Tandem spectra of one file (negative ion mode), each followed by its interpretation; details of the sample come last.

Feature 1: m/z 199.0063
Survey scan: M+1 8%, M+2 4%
119.0504(100) C8H7O- loss of SO3
120.0531(7)
-> Likely formula C8H8O4S ([M-H]-, ion C8H7O4S-). Confidence 0.80. Observed at 201 s. Collision energy 15.
Possible structures for C8H8O4S [M-H]- (probability): 4-vinylphenol sulfate, C=Cc1ccc(OS(=O)(=O)O)cc1, p=0.11 | something else, p=0.89

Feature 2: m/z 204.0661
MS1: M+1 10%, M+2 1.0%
52.0194(4)
77.0396(14) C6H5-
103.0557(80) C8H7-
104.0590(11)
115.0548(7) C9H7- loss of C2H3NO3
117.0711(3)
130.0662(100) C9H8N- loss of C2H2O3
131.0488(11) C9H7O- loss of C2H3NO2
131.0702(6)
160.0769(73) C10H10NO- loss of CO2
161.0789(11)
204.0640(6)
-> Composition C11H10NO3-; not identified further. Confidence 1.00. Observed at 204 s. Collision energy 15.

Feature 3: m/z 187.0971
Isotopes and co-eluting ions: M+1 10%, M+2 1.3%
109.0286(3)
121.0663(7)
123.0813(100) C8H11O- loss of CH2O2 + H2O
124.0842(7)
125.0968(67) C8H13O- loss of CH2O3
126.1005(8)
143.1088(14) C8H15O2- loss of CO2
187.0968(13) C9H15O4- (precursor)
-> Formula C9H16O4, ion [M-H]-. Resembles Azelaic acid (O=C(O)CCCCCCCC(=O)O) but not peak for peak; possibly an isomer. In shorthand, FA 9:1;O2. Belongs to Fatty Acyls. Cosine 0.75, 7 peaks. Observed at 223 s. Collision energy 15.

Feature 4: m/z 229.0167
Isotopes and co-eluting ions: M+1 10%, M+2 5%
122.0372(6)
147.0454(3)
148.0527(6)
149.0607(100) C9H9O2- loss of SO3
150.0637(10)
-> Likely formula C9H10O5S ([M-H]-, ion C9H9O5S-). Class: Organic sulfuric acids and derivatives. Confidence 0.99. Observed at 268 s. Collision energy 15.
Possible structures for C9H10O5S [M-H]- (probability): [2-hydroxy-5-(prop-2-en-1-yl)phenyl]oxidanesulfonic acid, C=CCc1ccc(O)c(OS(=O)(=O)O)c1, p=0.17 | 4-allylpyrocatechol sulfate, C=CCc1ccc(OS(=O)(=O)O)c(O)c1, p=0.14 | something else, p=0.69

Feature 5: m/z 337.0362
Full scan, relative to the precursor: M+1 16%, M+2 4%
91.0560(5) C7H7-
109.0294(7) C6H5O2-
119.0497(6) C8H7O-
121.0296(18) C7H5O2-
124.0404(11)
135.0451(83) C8H7O2-
136.0486(11)
137.0244(6) C7H5O3-
151.0404(4) C8H7O3-
175.0741(12)
221.0778(12)
253.1181(5)
257.0808(100) C15H13O4- loss of SO3
258.0836(19)
259.0894(3)
337.0374(28) C15H13O7S- (precursor)
-> Likely formula C15H14O7S ([M-H]-, ion C15H13O7S-). Confidence 0.95. Observed at 297 s. Collision energy 15.

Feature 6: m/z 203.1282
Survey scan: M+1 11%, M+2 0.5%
94.9074(5)
99.0807(11) C6H11O-
99.0833(18)
115.9310(4)
127.1130(69) C8H15O- loss of C2H4O3
132.0548(5)
133.9845(11)
137.0233(4)
137.0973(10) C9H13O- loss of CH6O3
139.1128(45) C9H15O- loss of CH2O2 + H2O
155.1023(10)
155.1090(9) C9H15O2- loss of CH4O2
156.1101(6)
157.1229(100) C9H17O2- loss of CH2O2
186.1221(6)
203.1278(80) C10H19O4- (precursor)
-> Composition C10H19O4-; not identified further. Confidence 0.95. Observed at 301 s. Collision energy 15.

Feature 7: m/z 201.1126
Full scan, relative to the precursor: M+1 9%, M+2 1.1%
71.0509(5) C4H7O-
97.0664(11) C6H9O-
123.0819(27) C8H11O- loss of C2H6O3
137.0965(8) C9H13O- loss of CH2O2 + H2O
139.1129(100) C9H15O- loss of CH2O3
140.1159(12)
157.1237(8) C9H17O2- loss of CO2
201.1132(23) C10H17O4- (precursor)
-> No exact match. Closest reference: Azelaic acid, O=C(O)CCCCCCCC(=O)O ([M-H]- 187.0976), shifted by +14.0157 (+CH2). Likely C10H18O4, observed as [M-H]-. Reads as one more CH2 (methylated form or homolog). Treat the relationship as a lead only. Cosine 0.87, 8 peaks. Observed at 320 s. Collision energy 15.

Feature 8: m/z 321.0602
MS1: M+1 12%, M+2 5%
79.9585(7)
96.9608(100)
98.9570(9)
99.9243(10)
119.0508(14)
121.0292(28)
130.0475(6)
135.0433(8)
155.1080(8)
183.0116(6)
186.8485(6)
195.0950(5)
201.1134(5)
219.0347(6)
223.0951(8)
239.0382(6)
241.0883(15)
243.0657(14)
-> Unassigned. Observed at 339 s. Collision energy 15.

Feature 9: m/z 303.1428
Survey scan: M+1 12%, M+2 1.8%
71.0497(7) C4H7O-
75.0085(13) C2H3O3-
85.0292(35) C4H5O2-
87.0089(6) C3H3O3-
108.0472(7)
113.0246(24) C5H5O3-
127.1128(62) C8H15O-
129.0198(6) C5H5O4-
139.1124(11) C9H15O-
152.1870(9)
167.1079(13) C10H15O2-
181.1221(7) C11H17O2-
185.1183(41) C10H17O3-
186.1213(6)
221.8052(10)
262.9924(9)
285.1310(7)
303.1422(100) C14H23O7- (precursor)
-> Likely formula C14H24O7 ([M-H]-, ion C14H23O7-). Confidence 0.92. Observed at 378 s. Collision energy 15.

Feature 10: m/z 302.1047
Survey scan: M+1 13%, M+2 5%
79.9568(6)
80.9661(1) HO3S-
106.9809(4) C2H3O3S-
124.0075(5) C2H6NO3S-
125.0114(1)
135.0818(1) C9H11O-
151.1119(7) C10H15O-
152.1161(1)
273.0671(1)
274.0698(1)
302.1043(100) C13H20NO5S- (precursor)
-> Likely formula C13H21NO5S ([M-H]-, ion C13H20NO5S-). Confidence 0.95. Observed at 384 s. Collision energy 15.

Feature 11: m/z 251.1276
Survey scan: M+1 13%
70.9972(10)
95.0119(7)
95.0506(8) C6H7O-
111.0455(10) C6H7O2-
113.0613(20) C6H9O2-
134.8237(6)
141.0555(42) C7H9O3-
164.0489(6)
165.0534(10)
177.0925(8) C11H13O2- loss of C3H6O2
191.0710(32) C11H11O3- loss of C3H8O
192.0731(9)
205.1232(7) C13H17O2- loss of CH2O2
207.1395(7) C13H19O2- loss of CO2
218.0928(12)
233.1176(100) C14H17O3- loss of H2O
234.1204(17)
251.1278(81) C14H19O4- (precursor)
-> Composition C14H19O4-; not identified further. Confidence 1.00. Observed at 442 s. Collision energy 15.

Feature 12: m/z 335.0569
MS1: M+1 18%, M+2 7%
119.0501(3)
121.0294(100) C7H5O2-
122.0335(7)
183.0119(3)
200.9884(3)
255.1013(62) C16H15O3- loss of SO3
256.1052(8)
335.0573(39) C16H15O6S- (precursor)
-> Likely formula C16H16O6S ([M-H]-, ion C16H15O6S-). Confidence 0.99. Observed at 449 s. Collision energy 15.
Possible structures for C16H16O6S [M-H]- (probability): COc1ccc(C2COc3cc(OS(=O)(=O)O)ccc3C2)cc1 (in silico), p=0.08 | COc1ccc(C2CCc3ccc(OS(=O)(=O)O)cc3O2)cc1 (in silico), p=0.06 | something else, p=0.86

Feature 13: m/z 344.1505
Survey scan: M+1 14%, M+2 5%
79.9572(4)
106.9810(3) C2H3O3S-
124.0078(3) C2H6NO3S-
177.1277(1) C12H17O-
193.1593(3) C13H21O-
194.1619(1)
287.0813(1)
344.1506(100) C16H26NO5S- (precursor)
-> Likely formula C16H27NO5S ([M-H]-, ion C16H26NO5S-). Confidence 0.98. Observed at 486 s. Collision energy 15.

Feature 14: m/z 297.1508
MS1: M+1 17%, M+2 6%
119.0505(14) C8H7O-
183.0116(100) C8H7O3S-
184.0158(13)
185.0073(4)
297.1504(75) C16H25O3S- (precursor)
-> Likely formula C16H26O3S ([M-H]-, ion C16H25O3S-). Class: Benzene and substituted derivatives. Confidence 0.98. Observed at 487 s. Collision energy 15.
Possible structures for C16H26O3S [M-H]- (probability): 4-decan-3-ylbenzenesulfonic acid, CCCCCCCC(CC)c1ccc(S(=O)(=O)O)cc1, p=0.19 | 4-decan-2-ylbenzenesulfonic acid, CCCCCCCCC(C)c1ccc(S(=O)(=O)O)cc1, p=0.07 | 4-decylbenzenesulfonic acid, CCCCCCCCCCc1ccc(S(=O)(=O)O)cc1, p=0.05 | 4-decan-5-ylbenzenesulfonic acid, CCCCCC(CCCC)c1ccc(S(=O)(=O)O)cc1, p=0.04 | C10-LAS, CCCCCCC(CCC)c1ccc(S(=O)(=O)O)cc1, p=0.04 | something else, p=0.61

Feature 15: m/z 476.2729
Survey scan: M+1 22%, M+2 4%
196.0376(6) C5H11NO5P-
279.2314(100) C18H31O2-
280.2348(20)
476.2724(15)
-> Likely formula C23H44NO7P ([M-H]-, ion C23H43NO7P-). Class: Glycerophospholipids. Confidence 0.98. Observed at 506 s. Collision energy 15.

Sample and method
Acquired on: Waters SYNAPT G2-S
